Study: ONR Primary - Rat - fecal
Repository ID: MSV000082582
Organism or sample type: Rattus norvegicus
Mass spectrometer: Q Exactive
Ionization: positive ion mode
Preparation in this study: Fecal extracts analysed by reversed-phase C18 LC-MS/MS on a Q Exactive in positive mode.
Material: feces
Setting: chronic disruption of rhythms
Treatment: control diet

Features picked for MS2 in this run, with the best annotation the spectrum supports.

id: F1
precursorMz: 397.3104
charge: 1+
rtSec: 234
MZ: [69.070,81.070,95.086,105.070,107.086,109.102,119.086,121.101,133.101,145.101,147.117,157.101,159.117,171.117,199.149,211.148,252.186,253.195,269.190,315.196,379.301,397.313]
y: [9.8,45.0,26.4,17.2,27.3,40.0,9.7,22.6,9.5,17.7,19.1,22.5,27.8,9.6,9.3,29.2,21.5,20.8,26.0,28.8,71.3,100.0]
ann: ["C5H9+","C6H9+","C7H11+","C8H9+","C8H11+","C8H13+","C9H11+","C9H13+","C10H13+","C11H13+","C11H15+","C12H13+","C12H15+","C13H15+","C15H19+","C16H19+",null,"C19H25+","C19H25O+",null,"C27H39O+ (loss of H2O)","precursor"]
-> The ion is C27H41O2+.

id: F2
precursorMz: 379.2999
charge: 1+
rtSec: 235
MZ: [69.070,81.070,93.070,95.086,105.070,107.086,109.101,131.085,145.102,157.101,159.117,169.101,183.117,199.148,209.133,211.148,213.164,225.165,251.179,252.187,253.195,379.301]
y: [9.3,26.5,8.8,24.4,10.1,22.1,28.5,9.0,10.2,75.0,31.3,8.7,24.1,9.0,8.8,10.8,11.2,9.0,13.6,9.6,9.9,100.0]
ann: ["C5H9+","C6H9+","C7H9+","C7H11+","C8H9+","C8H11+","C8H13+","C10H11+","C11H13+","C12H13+","C12H15+","C13H13+","C14H15+","C15H19+","C16H17+","C16H19+","C16H21+",null,"C19H23+","C19H24+•","C19H25+","precursor"]
-> The ion is C27H39O+.

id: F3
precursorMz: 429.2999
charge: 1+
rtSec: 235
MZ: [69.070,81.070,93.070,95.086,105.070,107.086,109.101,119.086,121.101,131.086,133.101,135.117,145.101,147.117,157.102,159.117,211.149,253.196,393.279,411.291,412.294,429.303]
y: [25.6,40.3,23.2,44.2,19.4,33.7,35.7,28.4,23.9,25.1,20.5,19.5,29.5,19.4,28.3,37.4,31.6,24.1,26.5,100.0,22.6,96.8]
ann: [null,"C6H9+","C7H9+","C7H11+","C8H9+","C8H11+","C8H13+","C9H11+","C9H13+","C10H11+","C10H13+","C10H15+","C11H13+","C11H15+","C12H13+","C12H15+","C16H19+",null,"C27H37O2+ (loss of 2 H2O)","C27H39O3+ (loss of H2O)",null,"precursor"]
-> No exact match. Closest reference: 9-acetyl-17-hydroxy-10,14-dimethyl-20-oxahexacyclo[11.9.0.0<2,10>.0<4,9>.0<14, 19>.0<19,21>]docosane, CC(=O)C12CCCCC1CC1C3CC4OC45CC(O)CCC5(C)C3CCC12C ([M+H]+ 387.2894), shifted by +42.0106 (+C2H2O). 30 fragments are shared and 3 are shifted. That gives C27H40O4 ([M+H]+). The scaffold is a hypothesis.

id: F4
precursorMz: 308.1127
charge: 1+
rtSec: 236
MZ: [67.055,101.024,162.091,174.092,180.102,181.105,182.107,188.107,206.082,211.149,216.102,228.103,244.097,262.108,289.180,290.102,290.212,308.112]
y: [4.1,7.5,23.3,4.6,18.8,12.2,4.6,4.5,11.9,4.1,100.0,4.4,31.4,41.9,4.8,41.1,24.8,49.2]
ann: ["C5H7+","C4H5O3+","C10H12NO+","C11H12NO+","C10H14NO2+",null,null,"C12H14NO+","C11H12NO3+",null,"C13H14NO2+ (loss of C2H4O4)","C14H14NO2+ (loss of CH4O4)","C14H14NO3+ (loss of CH2O2 + H2O)","C14H16NO4+ (loss of CH2O2)",null,"C15H16NO5+ (loss of H2O)",null,"precursor"]
-> C15H18NO6+; most likely C15H17NO6 as [M+H]+. No structure assigned.

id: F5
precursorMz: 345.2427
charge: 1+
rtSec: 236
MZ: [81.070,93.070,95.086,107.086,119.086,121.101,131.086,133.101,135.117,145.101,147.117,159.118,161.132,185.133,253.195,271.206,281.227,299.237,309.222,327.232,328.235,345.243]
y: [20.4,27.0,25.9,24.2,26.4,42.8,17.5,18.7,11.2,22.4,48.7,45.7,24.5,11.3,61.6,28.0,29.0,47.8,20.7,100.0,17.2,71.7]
ann: ["C6H9+","C7H9+","C7H11+","C8H11+","C9H11+","C9H13+","C10H11+","C10H13+","C10H15+","C11H13+","C11H15+","C12H15+","C12H17+","C14H17+","C19H25+ (loss of C3H8O3)","C19H27O+ (loss of C3H6O2)","C21H29+ (loss of CH2O2 + H2O)","C21H31O+ (loss of CH2O2)","C22H29O+ (loss of 2 H2O)","C22H31O2+ (loss of H2O)",null,"precursor"]
-> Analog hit: a known compound | CC1(C(=O)O)CCCC2(C)C1CCC13CC(CCC21)C1(CO)OC31 | [M+H-H2O]+ | delta +28.0313 | +C2H4. 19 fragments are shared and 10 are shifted. That gives C22H33O3+. The formula is firmer than the structure.

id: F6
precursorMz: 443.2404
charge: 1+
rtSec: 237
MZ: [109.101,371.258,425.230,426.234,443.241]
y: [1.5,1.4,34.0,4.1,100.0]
ann: ["C8H13+",null,"C24H34NaO5+ (loss of H2O)",null,"precursor"]
-> C24H36NaO6+; most likely C24H36O6 as [M+Na]+. No structure assigned.

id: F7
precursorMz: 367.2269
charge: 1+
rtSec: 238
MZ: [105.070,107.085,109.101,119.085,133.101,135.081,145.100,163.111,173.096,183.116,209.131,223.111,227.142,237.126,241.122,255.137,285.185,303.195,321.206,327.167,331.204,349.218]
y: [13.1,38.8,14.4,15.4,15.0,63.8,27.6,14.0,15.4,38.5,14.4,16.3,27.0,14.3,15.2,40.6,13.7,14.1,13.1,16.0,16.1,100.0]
ann: ["C8H9+","C8H11+","C8H13+","C9H11+","C10H13+","C9H11O+",null,"C11H15O+","C12H13O+","C14H15+",null,"C16H15O+",null,null,"C16H17O2+",null,"C19H25O2+ (loss of C5H6O)","C19H27O3+ (loss of C5H4)",null,null,null,"C24H29O2+ (loss of H2O)"]
-> The ion is C24H31O3+. Possibly formed in the source.

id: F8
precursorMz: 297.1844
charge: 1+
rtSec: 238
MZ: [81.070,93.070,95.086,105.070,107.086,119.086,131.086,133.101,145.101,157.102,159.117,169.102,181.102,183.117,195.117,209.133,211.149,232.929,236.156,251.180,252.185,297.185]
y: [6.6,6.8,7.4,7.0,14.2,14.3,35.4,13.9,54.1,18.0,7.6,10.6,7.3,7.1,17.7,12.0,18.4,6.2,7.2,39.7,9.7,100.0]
ann: ["C6H9+","C7H9+","C7H11+","C8H9+","C8H11+","C9H11+","C10H11+","C10H13+","C11H13+","C12H13+","C12H15+","C13H13+","C14H13+","C14H15+","C15H15+","C16H17+ (loss of C4H8O2)","C16H19+ (loss of C4H6O2)",null,"C18H20+•","C19H23+ (loss of CH2O2)",null,"precursor"]
-> The ion is C20H25O2+.

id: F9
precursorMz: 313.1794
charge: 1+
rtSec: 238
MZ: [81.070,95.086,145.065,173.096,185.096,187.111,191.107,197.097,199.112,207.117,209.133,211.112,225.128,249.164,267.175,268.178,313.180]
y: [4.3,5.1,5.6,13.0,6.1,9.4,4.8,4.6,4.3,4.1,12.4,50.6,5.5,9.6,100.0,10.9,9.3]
ann: ["C6H9+","C7H11+","C10H9O+","C12H13O+","C13H13O+","C13H15O+","C12H15O2+","C14H13O+","C14H15O+","C16H15+","C16H17+","C15H15O+","C16H17O+ (loss of C4H8O2)","C19H21+ (loss of CH2O2 + H2O)","C19H23O+ (loss of CH2O2)",null,"precursor"]
-> The ion is C20H25O3+.

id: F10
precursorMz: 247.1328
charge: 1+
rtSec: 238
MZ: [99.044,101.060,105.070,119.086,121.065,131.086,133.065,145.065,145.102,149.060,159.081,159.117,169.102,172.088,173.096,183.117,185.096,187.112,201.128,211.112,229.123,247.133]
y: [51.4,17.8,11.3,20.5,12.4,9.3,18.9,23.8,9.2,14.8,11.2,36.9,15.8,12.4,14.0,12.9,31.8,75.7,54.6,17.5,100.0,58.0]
ann: ["C5H7O2+","C5H9O2+","C8H9+","C9H11+","C8H9O+","C10H11+","C9H9O+","C10H9O+","C11H13+","C9H9O2+ (loss of C6H10O)","C11H11O+ (loss of C4H8O2)","C12H15+ (loss of C3H4O3)","C13H13+ (loss of C2H6O3)","C12H12O+•","C12H13O+ (loss of C3H6O2)","C14H15+ (loss of CH2O2 + H2O)","C13H13O+ (loss of C2H6O2)","C13H15O+ (loss of C2H4O2)","C14H17O+ (loss of CH2O2)","C15H15O+ (loss of 2 H2O)","C15H17O2+ (loss of H2O)","precursor"]
-> The ion is C15H19O3+.

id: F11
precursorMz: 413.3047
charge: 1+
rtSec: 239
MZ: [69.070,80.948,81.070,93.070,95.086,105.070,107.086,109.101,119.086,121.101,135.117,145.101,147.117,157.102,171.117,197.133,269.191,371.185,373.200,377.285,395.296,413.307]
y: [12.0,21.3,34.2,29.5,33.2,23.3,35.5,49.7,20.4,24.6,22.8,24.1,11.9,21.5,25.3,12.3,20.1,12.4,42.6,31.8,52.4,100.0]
ann: ["C5H9+",null,"C6H9+","C7H9+","C7H11+","C8H9+","C8H11+","C8H13+","C9H11+","C9H13+","C10H15+","C11H13+","C11H15+","C12H13+","C13H15+","C15H17+","C19H25O+",null,null,"C27H37O+ (loss of 2 H2O)","C27H39O2+ (loss of H2O)","precursor"]
-> The ion is C27H41O3+. Class: Steroids and steroid derivatives.

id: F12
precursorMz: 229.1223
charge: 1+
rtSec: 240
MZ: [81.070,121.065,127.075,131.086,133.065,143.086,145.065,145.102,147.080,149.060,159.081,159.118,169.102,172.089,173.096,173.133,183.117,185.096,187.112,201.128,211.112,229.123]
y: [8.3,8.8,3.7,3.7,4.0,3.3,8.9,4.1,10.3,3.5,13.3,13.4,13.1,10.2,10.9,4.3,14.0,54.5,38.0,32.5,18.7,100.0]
ann: ["C6H9+","C8H9O+","C7H11O2+","C10H11+ (loss of C5H6O2)","C9H9O+ (loss of C6H8O)","C11H11+ (loss of C4H6O2)","C10H9O+ (loss of C5H8O)","C11H13+ (loss of C4H4O2)","C10H11O+ (loss of C5H6O)","C9H9O2+ (loss of C6H8)","C11H11O+ (loss of C4H6O)","C12H15+ (loss of C3H2O2)","C13H13+ (loss of C2H4O2)","C12H12O+•","C12H13O+ (loss of C3H4O)","C13H17+ (loss of C2O2)","C14H15+ (loss of CH2O2)","C13H13O+ (loss of C2H4O)","C13H15O+ (loss of C2H2O)","C14H17O+ (loss of CO)","C15H15O+ (loss of H2O)","precursor"]
-> The ion is C15H17O2+.

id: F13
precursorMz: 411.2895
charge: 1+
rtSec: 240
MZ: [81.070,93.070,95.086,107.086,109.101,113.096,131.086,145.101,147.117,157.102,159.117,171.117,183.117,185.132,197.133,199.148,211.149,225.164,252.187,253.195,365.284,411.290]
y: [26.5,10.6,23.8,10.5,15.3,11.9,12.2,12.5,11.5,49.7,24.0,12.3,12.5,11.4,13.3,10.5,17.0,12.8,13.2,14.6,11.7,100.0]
ann: ["C6H9+","C7H9+","C7H11+","C8H11+","C8H13+","C7H13O+","C10H11+","C11H13+","C11H15+","C12H13+","C12H15+","C13H15+","C14H15+","C14H17+","C15H17+","C15H19+","C16H19+","C17H21+","C19H24+•","C19H25+","C26H37O+ (loss of CH2O2)","precursor"]
-> C27H39O3+; most likely C27H42O5 as [M+H-2H2O]+. No structure assigned.

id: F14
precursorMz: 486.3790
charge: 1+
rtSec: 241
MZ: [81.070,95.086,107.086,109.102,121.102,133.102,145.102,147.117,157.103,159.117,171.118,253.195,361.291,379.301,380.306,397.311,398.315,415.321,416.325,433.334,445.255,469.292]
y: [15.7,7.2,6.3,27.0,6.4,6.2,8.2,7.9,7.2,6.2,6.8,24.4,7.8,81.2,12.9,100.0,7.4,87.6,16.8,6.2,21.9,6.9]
ann: ["C6H9+","C7H11+","C8H11+","C8H13+","C9H13+","C10H13+","C11H13+","C11H15+",null,"C12H15+","C13H15+","C19H25+",null,null,null,"C27H41O2+ (loss of H11NO4)",null,"C27H43O3+ (loss of H9NO3)",null,null,null,null]
-> C27H52NO6+; most likely C27H48O6 as [M+NH4]+. No structure assigned.

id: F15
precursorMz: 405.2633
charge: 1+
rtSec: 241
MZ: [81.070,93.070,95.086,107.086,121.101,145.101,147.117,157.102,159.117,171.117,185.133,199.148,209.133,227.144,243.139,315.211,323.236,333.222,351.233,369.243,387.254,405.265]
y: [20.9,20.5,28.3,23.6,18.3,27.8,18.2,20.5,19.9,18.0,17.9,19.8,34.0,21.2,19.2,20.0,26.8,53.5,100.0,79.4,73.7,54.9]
ann: ["C6H9+","C7H9+","C7H11+","C8H11+","C9H13+","C11H13+","C11H15+","C12H13+","C12H15+","C13H15+","C14H17+","C15H19+","C16H17+","C16H19O+","C16H19O2+","C24H27+ (loss of H10O5)","C23H31O+ (loss of CH6O4)","C24H29O+ (loss of H8O4)","C24H31O2+ (loss of 3 H2O)","C24H33O3+ (loss of 2 H2O)","C24H35O4+ (loss of H2O)","precursor"]
-> C24H37O5+; most likely C24H36O5 as [M+H]+. No structure assigned. Class: Steroids and steroid derivatives.
Possible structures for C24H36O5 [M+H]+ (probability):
  12alpha-hydroxy-3,7-diketocholanic acid, CC(CCC(=O)O)C1CCC2C3C(=O)CC4CC(=O)CCC4(C)C3CC(O)C12C, p=0.15
  3alpha,12alpha-Dihydroxy-6-oxo-5beta-chol-7-en-24-oic Acid, CC(CCC(=O)O)C1CCC2C3=CC(=O)C4CC(O)CCC4(C)C3CC(O)C21C, p=0.09
  6,7-diketolithocholic acid, CC(CCC(=O)O)C1CCC2C3C(=O)C(=O)C4CC(O)CCC4(C)C3CCC12C, p=0.04
  3alpha-Hydroxy-1,7-dioxo-5beta-cholan-24-oic Acid, CC(CCC(=O)O)C1CCC2C3C(=O)CC4CC(O)CC(=O)C4(C)C3CCC12C, p=0.04
  2beta,3beta-Dihydroxy-6-oxo-5alpha-chol-7-en-24-oic acid, CC(CCC(=O)O)C1CCC2C3=CC(=O)C4CC(O)C(O)CC4(C)C3CCC21C, p=0.03
  not listed, p=0.65

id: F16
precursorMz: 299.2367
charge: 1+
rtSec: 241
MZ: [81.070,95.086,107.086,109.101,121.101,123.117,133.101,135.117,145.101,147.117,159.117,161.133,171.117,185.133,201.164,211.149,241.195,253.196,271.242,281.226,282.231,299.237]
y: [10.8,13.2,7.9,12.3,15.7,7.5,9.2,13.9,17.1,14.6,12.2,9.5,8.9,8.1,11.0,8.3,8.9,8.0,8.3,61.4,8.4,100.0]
ann: ["C6H9+","C7H11+","C8H11+","C8H13+","C9H13+","C9H15+","C10H13+","C10H15+","C11H13+","C11H15+","C12H15+","C12H17+","C13H15+","C14H17+","C15H21+ (loss of C6H10O)","C16H19+ (loss of C5H12O)","C18H25+ (loss of C3H6O)","C19H25+ (loss of C2H6O)","C20H31+ (loss of CO)","C21H29+ (loss of H2O)",null,"precursor"]
-> The ion is C21H31O+. Class: Steroids and steroid derivatives.
Possible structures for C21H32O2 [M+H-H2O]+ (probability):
  5beta-pregnan-3,20-dione, CC(=O)C1CCC2C3CCC4CC(=O)CCC4(C)C3CCC12C, p=0.25
  C=C1CCC2C3CCC4CC(C)(O)CCC4(C=O)C3CCC12C, p=0.04
  not listed, p=0.71

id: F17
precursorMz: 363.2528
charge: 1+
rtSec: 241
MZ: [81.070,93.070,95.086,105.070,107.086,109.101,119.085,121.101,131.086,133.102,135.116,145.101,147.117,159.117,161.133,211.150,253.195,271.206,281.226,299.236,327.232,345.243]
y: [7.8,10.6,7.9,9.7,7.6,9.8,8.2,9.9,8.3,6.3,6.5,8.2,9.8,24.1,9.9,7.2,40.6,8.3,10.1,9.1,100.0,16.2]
ann: ["C6H9+","C7H9+","C7H11+","C8H9+","C8H11+","C8H13+","C9H11+","C9H13+","C10H11+","C10H13+","C10H15+","C11H13+","C11H15+","C12H15+","C12H17+",null,"C19H25+","C19H27O+ (loss of C3H8O3)","C21H29+ (loss of CH6O4)","C21H31O+ (loss of CH2O2 + H2O)","C22H31O2+ (loss of 2 H2O)","C22H33O3+ (loss of H2O)"]
-> C22H35O4+; most likely C22H34O4 as [M+H]+. No structure assigned. Class: Steroids and steroid derivatives.
Possible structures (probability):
  Dinorhyocholic acid, CC(C(=O)O)C1CCC2C3C(O)C(O)C4CC(O)CCC4(C)C3CCC12C as [M+H-H2O]+, p=0.12
  CC1C(=O)OC2CC3C4CCC5CC(O)C(O)CC5(C)C4CCC3(C)C21 as [M+H]+, p=0.09
  CC(C(=O)O)C1CCC2C3CCC4CC(O)CCC4(C)C3C(=O)CC12C as [M+H]+, p=0.08
  Dinoravicholic acid, CC(C(=O)O)C1C(O)CC2C3C(O)CC4CC(O)CCC4(C)C3CCC21C as [M+H-H2O]+, p=0.07
  not listed, p=0.64

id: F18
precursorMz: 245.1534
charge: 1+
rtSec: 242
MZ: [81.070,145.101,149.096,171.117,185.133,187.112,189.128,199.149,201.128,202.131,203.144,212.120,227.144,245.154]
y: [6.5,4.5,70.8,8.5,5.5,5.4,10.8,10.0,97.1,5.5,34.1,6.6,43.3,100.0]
ann: ["C6H9+","C11H13+","C10H13O+ (loss of C6H8O)","C13H15+ (loss of C3H6O2)","C14H17+ (loss of C2H4O2)","C13H15O+ (loss of C3H6O)","C13H17O+ (loss of C3H4O)","C15H19+ (loss of CH2O2)","C14H17O+ (loss of C2H4O)",null,"C14H19O+ (loss of C2H2O)",null,"C16H19O+ (loss of H2O)","precursor"]
-> The ion is C16H21O2+.

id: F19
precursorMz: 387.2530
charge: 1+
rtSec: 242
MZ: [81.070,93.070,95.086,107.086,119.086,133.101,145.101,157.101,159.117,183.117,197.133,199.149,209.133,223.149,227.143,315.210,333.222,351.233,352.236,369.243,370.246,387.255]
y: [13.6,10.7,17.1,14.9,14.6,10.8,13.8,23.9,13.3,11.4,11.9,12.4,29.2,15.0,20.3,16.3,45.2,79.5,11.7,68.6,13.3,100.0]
ann: [null,"C7H9+","C7H11+","C8H11+","C9H11+","C10H13+","C11H13+","C12H13+","C12H15+","C14H15+","C15H17+","C15H19+","C16H17+","C17H19+","C16H19O+","C24H27+ (loss of H8O4)","C24H29O+ (loss of 3 H2O)","C24H31O2+ (loss of 2 H2O)",null,"C24H33O3+ (loss of H2O)",null,"precursor"]
-> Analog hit: 3alpha,6beta,7beta,12alpha-Tetrahydroxy-5beta-cholan-24-oic Acid | CC(CCC(=O)O)C1CCC2C3C(O)C(O)C4CC(O)CCC4(C)C3CC(O)C12C | [M+H-2H2O]+ | delta -2.0157 | -H2. (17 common, 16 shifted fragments) That gives C24H35O4+. Treat the relationship as a lead only. Possibly an in-source product of F15.

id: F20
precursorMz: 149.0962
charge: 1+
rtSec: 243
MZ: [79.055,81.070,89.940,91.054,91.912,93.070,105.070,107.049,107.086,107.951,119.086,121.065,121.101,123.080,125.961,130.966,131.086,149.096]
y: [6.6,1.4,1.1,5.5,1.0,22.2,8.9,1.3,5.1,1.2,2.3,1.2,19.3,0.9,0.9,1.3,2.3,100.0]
ann: ["C6H7+ (loss of C4H6O)","C6H9+ (loss of C4H4O)",null,"C7H7+ (loss of C3H6O)",null,"C7H9+ (loss of C3H4O)","C8H9+ (loss of C2H4O)","C7H7O+ (loss of C3H6)","C8H11+ (loss of C2H2O)",null,"C9H11+ (loss of CH2O)","C8H9O+ (loss of C2H4)","C9H13+ (loss of CO)","C8H11O+ (loss of C2H2)",null,null,"C10H11+ (loss of H2O)","precursor"]
-> The ion is C10H13O+.
